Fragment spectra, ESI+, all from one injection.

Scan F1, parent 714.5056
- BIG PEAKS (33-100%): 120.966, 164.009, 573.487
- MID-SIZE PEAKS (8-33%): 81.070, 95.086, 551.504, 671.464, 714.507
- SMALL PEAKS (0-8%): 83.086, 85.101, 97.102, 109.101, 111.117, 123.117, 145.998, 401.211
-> Likely formula C37H74NO8P ([M+Na]+, ion C37H74NNaO8P+). Confidence 0.97. tR 330 s.
Peak assignments: 81.070 = C6H9+; 83.086 = C6H11+; 95.086 = C7H11+; 97.102 = C7H13+; 109.101 = C8H13+; 123.117 = C9H15+; 164.009 = C2H8NNaO4P+; 573.487 = C35H66NaO4+; 671.464 = C35H69NaO8P+ (loss of C2H5N); 714.507 = C37H74NNaO8P+ (precursor)

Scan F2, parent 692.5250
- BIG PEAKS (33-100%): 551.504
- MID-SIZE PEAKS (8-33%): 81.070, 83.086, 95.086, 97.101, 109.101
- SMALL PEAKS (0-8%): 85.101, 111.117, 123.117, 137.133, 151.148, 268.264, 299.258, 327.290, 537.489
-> Level 3: PE 32:0 | C37H74NO8P | [M+H]+. tR 330 s.
Peak assignments: 81.070 = C6H9+; 83.086 = C6H11+; 85.101 = C6H13+; 95.086 = C7H11+; 97.101 = C7H13+; 109.101 = C8H13+; 111.117 = C8H15+; 123.117 = C9H15+; 268.264 = C17H34NO+; 537.489 = C34H65O4+; 551.504 = C35H67O4+

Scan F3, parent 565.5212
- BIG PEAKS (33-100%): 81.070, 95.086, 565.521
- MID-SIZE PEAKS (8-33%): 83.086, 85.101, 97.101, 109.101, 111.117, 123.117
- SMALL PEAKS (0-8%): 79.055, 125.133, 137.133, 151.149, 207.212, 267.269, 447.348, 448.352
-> Tentative composition C36H69O4+. tR 331 s.
Peak assignments: 81.070 = C6H9+; 83.086 = C6H11+; 85.101 = C6H13+; 95.086 = C7H11+; 97.101 = C7H13+; 109.101 = C8H13+; 111.117 = C8H15+; 123.117 = C9H15+; 125.133 = C9H17+; 137.133 = C10H17+; 151.149 = C11H19+; 267.269 = C18H35O+; 565.521 = C36H69O4+ (precursor)

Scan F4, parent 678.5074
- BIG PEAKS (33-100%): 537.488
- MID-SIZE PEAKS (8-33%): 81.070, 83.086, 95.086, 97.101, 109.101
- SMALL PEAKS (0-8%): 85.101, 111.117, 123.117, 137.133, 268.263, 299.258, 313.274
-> Lipid: PE 31:0 (C36H72NO8P, [M+H]+). tR 335 s.
Peak assignments: 81.070 = C6H9+; 83.086 = C6H11+; 85.101 = C6H13+; 95.086 = C7H11+; 97.101 = C7H13+; 109.101 = C8H13+; 111.117 = C8H15+; 123.117 = C9H15+; 268.263 = C17H34NO+; 537.488 = C34H65O4+

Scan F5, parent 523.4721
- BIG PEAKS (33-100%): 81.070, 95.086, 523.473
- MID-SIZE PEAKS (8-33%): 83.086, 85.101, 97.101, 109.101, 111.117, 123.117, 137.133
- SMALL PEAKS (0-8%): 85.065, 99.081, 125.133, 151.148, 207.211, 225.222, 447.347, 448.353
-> Tentative composition C33H63O4+. Confidence 0.66. tR 335 s.
Peak assignments: 81.070 = C6H9+; 83.086 = C6H11+; 85.101 = C6H13+; 95.086 = C7H11+; 97.101 = C7H13+; 109.101 = C8H13+; 111.117 = C8H15+; 123.117 = C9H15+; 125.133 = C9H17+; 137.133 = C10H17+; 151.148 = C11H19+; 207.211 = C15H27+; 523.473 = C33H63O4+ (precursor)

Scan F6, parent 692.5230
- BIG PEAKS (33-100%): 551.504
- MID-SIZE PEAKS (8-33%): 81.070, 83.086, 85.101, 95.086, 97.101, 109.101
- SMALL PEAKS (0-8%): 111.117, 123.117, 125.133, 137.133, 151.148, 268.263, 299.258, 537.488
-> Fragments are those of a phosphatidylethanolamine. Mass fits PE 32:0, C37H74NO8P, as [M+H]+. tR 337 s.
Peak assignments: 81.070 = C6H9+; 83.086 = C6H11+; 85.101 = C6H13+; 95.086 = C7H11+; 97.101 = C7H13+; 109.101 = C8H13+; 111.117 = C8H15+; 123.117 = C9H15+; 137.133 = C10H17+; 268.263 = C17H34NO+; 537.488 = C34H65O4+; 551.504 = C35H67O4+

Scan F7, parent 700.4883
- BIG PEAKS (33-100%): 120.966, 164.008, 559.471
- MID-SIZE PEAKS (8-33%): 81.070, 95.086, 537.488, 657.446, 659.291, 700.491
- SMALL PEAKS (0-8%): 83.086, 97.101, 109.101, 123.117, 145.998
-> Likely formula C36H72NO8P ([M+Na]+, ion C36H72NNaO8P+). Likely class: Glycerophospholipids. Confidence 0.99. tR 338 s.
Peak assignments: 81.070 = C6H9+; 95.086 = C7H11+; 109.101 = C8H13+; 145.998 = C2H6NNaO3P+; 164.008 = C2H8NNaO4P+; 559.471 = C34H64NaO4+; 657.446 = C34H67NaO8P+ (loss of C2H5N); 700.491 = C36H72NNaO8P+ (precursor)

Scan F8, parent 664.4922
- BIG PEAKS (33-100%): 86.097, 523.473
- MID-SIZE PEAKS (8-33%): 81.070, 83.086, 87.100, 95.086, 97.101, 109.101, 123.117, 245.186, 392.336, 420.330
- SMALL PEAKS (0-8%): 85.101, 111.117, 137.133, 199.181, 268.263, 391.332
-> PE 30:0, C35H70NO8P, [M+H]+; phosphatidylethanolamine by its class-specific fragments. Sum composition; the individual chains are not resolved. tR 340 s.
Peak assignments: 81.070 = C6H9+; 83.086 = C6H11+; 85.101 = C6H13+; 95.086 = C7H11+; 97.101 = C7H13+; 109.101 = C8H13+; 111.117 = C8H15+; 123.117 = C9H15+; 137.133 = C10H17+; 268.263 = C17H34NO+; 392.336 = C21H46NO5+; 523.473 = C33H63O4+

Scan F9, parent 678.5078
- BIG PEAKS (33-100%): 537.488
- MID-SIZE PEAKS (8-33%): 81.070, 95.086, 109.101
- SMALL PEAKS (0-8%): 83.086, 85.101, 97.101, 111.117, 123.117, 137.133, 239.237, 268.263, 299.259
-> [M+H]+ of PE 31:0, C36H72NO8P (rule-based lipid annotation). tR 341 s.
Peak assignments: 81.070 = C6H9+; 83.086 = C6H11+; 85.101 = C6H13+; 95.086 = C7H11+; 97.101 = C7H13+; 109.101 = C8H13+; 123.117 = C9H15+; 537.488 = C34H65O4+

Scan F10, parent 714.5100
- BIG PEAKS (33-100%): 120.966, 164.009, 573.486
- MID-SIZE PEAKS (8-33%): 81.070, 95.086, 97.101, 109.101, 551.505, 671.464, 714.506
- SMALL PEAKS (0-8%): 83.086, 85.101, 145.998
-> Likely formula C37H74NO8P ([M+Na]+, ion C37H74NNaO8P+). Confidence 0.97. tR 341 s.
Peak assignments: 81.070 = C6H9+; 83.086 = C6H11+; 95.086 = C7H11+; 97.101 = C7H13+; 109.101 = C8H13+; 164.009 = C2H8NNaO4P+; 573.486 = C35H66NaO4+; 671.464 = C35H69NaO8P+ (loss of C2H5N); 714.506 = C37H74NNaO8P+ (precursor)

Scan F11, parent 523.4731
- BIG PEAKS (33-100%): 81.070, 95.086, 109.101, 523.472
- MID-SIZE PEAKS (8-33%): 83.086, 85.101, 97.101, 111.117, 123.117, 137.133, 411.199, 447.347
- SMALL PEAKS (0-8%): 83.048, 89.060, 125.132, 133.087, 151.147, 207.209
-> Tentative composition C33H63O4+. Confidence 0.66. tR 341 s.
Peak assignments: 81.070 = C6H9+; 83.086 = C6H11+; 85.101 = C6H13+; 95.086 = C7H11+; 97.101 = C7H13+; 109.101 = C8H13+; 111.117 = C8H15+; 123.117 = C9H15+; 137.133 = C10H17+; 523.472 = C33H63O4+ (precursor)

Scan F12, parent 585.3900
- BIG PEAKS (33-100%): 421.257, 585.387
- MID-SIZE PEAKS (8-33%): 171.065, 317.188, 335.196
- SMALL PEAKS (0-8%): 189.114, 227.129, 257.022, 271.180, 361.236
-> Not annotated. tR 342 s.

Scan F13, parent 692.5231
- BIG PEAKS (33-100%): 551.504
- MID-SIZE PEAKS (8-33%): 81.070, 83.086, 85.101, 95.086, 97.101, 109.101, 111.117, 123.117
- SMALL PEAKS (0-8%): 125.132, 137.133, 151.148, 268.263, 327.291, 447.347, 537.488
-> [M+H]+ of PE 32:0, C37H74NO8P (rule-based lipid annotation). tR 342 s.
Peak assignments: 81.070 = C6H9+; 83.086 = C6H11+; 85.101 = C6H13+; 95.086 = C7H11+; 97.101 = C7H13+; 109.101 = C8H13+; 111.117 = C8H15+; 123.117 = C9H15+; 137.133 = C10H17+; 268.263 = C17H34NO+; 537.488 = C34H65O4+; 551.504 = C35H67O4+

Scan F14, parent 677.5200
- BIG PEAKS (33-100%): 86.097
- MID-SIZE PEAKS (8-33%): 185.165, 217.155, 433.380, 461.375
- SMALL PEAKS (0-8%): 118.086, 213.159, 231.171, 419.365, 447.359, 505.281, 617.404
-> Unknown. tR 351 s.

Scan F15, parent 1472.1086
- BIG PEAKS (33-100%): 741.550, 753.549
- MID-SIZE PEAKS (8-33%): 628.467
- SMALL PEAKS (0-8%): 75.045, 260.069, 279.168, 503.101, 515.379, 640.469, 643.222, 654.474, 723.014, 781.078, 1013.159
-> Unknown. tR 366 s.

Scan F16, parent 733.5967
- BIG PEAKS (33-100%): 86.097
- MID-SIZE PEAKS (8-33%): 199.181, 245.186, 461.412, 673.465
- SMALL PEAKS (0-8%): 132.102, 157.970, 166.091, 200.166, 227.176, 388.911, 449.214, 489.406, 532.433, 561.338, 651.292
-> Unassigned. tR 375 s.

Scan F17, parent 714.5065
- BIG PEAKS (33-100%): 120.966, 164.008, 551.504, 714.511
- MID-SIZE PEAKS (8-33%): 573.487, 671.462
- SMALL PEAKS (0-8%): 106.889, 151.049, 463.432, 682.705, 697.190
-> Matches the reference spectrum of PE 32:0: C37H74NO8P, ion [M+Na]+. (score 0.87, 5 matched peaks). tR 378 s.
Peak assignments: 164.008 = C2H8NNaO4P+; 573.487 = C35H66NaO4+; 671.462 = C35H69NaO8P+ (loss of C2H5N); 714.511 = C37H74NNaO8P+ (precursor)

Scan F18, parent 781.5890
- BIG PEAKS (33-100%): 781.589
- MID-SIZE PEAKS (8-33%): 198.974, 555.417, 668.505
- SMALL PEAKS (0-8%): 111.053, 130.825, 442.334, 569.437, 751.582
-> No confident match or formula. tR 381 s.

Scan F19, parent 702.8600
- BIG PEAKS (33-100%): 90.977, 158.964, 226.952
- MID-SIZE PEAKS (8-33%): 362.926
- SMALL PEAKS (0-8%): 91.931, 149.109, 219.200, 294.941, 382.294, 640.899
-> No annotation. tR 390 s.

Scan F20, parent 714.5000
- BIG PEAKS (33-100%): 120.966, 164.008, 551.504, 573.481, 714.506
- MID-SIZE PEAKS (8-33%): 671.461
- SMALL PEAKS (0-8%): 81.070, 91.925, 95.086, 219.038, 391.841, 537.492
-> Likely formula C37H74NO8P ([M+Na]+, ion C37H74NNaO8P+). Likely class: Glycerophospholipids. Confidence 0.97. tR 394 s.
Peak assignments: 81.070 = C6H9+; 95.086 = C7H11+; 164.008 = C2H8NNaO4P+; 671.461 = C35H69NaO8P+ (loss of C2H5N); 714.506 = C37H74NNaO8P+ (precursor)

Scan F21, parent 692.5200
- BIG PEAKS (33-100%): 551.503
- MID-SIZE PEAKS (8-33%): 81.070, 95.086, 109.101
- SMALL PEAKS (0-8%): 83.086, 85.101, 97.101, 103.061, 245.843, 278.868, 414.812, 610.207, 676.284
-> Lipid: PE 32:0 (C37H74NO8P, [M+H]+). tR 397 s.
Peak assignments: 81.070 = C6H9+; 83.086 = C6H11+; 85.101 = C6H13+; 95.086 = C7H11+; 97.101 = C7H13+; 109.101 = C8H13+; 551.503 = C35H67O4+

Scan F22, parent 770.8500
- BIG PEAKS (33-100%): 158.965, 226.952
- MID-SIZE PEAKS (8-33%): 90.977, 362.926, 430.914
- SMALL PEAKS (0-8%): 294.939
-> No confident match or formula. tR 409 s.

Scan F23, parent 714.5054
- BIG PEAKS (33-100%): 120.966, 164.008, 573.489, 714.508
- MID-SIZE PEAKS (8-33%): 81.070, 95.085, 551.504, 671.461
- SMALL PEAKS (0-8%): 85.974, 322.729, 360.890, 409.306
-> [M+Na]+ of PE 32:0, C37H74NO8P; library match, given at the level the spectrum supports. Class: phosphatidylethanolamine. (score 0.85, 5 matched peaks). tR 410 s.
Peak assignments: 164.008 = C2H8NNaO4P+; 671.461 = C35H69NaO8P+ (loss of C2H5N); 714.508 = C37H74NNaO8P+ (precursor)

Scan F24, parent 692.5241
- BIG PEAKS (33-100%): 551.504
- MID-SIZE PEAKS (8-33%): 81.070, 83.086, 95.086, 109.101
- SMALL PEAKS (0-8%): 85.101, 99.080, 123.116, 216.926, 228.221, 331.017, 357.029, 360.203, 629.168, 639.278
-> [M+H]+ of PE 32:0, C37H74NO8P (rule-based lipid annotation). Sum composition; the individual chains are not resolved. tR 414 s.
Peak assignments: 81.070 = C6H9+; 83.086 = C6H11+; 85.101 = C6H13+; 95.086 = C7H11+; 99.080 = C6H11O+; 109.101 = C8H13+; 123.116 = C9H15+; 551.504 = C35H67O4+

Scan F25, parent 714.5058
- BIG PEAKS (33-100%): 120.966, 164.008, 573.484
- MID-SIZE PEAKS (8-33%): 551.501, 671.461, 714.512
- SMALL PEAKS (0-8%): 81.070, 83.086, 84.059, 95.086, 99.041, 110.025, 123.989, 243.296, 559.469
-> Likely formula C37H74NO8P ([M+Na]+, ion C37H74NNaO8P+). Likely class: Glycerophospholipids. Confidence 0.97. tR 416 s.
Peak assignments: 81.070 = C6H9+; 83.086 = C6H11+; 95.086 = C7H11+; 99.041 = C3H8NaO2+; 164.008 = C2H8NNaO4P+; 551.501 = C33H68NaO4+; 559.469 = C34H64NaO4+; 573.484 = C35H66NaO4+; 671.461 = C35H69NaO8P+ (loss of C2H5N); 714.512 = C37H74NNaO8P+ (precursor)

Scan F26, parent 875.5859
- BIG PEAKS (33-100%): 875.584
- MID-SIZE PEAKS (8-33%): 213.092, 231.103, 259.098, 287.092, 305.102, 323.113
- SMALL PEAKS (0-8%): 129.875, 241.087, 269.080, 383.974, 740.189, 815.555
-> No confident match or formula. tR 421 s.

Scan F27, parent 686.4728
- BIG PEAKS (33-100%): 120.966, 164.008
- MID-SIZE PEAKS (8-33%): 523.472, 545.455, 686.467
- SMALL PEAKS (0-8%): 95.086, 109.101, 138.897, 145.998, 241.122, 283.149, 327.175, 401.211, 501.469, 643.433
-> Likely formula C35H70NO8P ([M+Na]+, ion C35H70NNaO8P+). Likely class: Glycerophospholipids. Confidence 0.93. tR 423 s.
Peak assignments: 95.086 = C7H11+; 109.101 = C8H13+; 145.998 = C2H6NNaO3P+; 164.008 = C2H8NNaO4P+; 241.122 = C16H17O2+; 501.469 = C34H61O2+; 545.455 = C33H62NaO4+; 643.433 = C33H65NaO8P+ (loss of C2H5N); 686.467 = C35H70NNaO8P+ (precursor)

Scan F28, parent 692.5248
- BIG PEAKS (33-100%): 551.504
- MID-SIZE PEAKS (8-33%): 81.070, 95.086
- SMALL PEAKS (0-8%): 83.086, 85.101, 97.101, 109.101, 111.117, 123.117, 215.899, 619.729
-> Lipid: PE 32:0 (C37H74NO8P, [M+H]+). tR 423 s.
Peak assignments: 81.070 = C6H9+; 83.086 = C6H11+; 95.086 = C7H11+; 97.101 = C7H13+; 109.101 = C8H13+; 123.117 = C9H15+; 551.504 = C35H67O4+

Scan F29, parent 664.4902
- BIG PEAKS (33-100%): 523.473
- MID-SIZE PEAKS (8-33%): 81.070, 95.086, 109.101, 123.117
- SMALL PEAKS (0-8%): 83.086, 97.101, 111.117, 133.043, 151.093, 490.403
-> PE 30:0, C35H70NO8P, [M+H]+; phosphatidylethanolamine by its class-specific fragments. Sum composition; the individual chains are not resolved. tR 425 s.
Peak assignments: 81.070 = C6H9+; 83.086 = C6H11+; 95.086 = C7H11+; 97.101 = C7H13+; 109.101 = C8H13+; 111.117 = C8H15+; 123.117 = C9H15+; 490.403 = C27H57NO4P+; 523.473 = C33H63O4+

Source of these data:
Organism: Bacillus subtilis
MS platform: Q Exactive
Preparation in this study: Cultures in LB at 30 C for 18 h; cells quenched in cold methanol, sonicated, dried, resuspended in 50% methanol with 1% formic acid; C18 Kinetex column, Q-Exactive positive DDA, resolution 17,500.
Medium: LB
Study: Bacilus subtilis fungus interaction II
Accession: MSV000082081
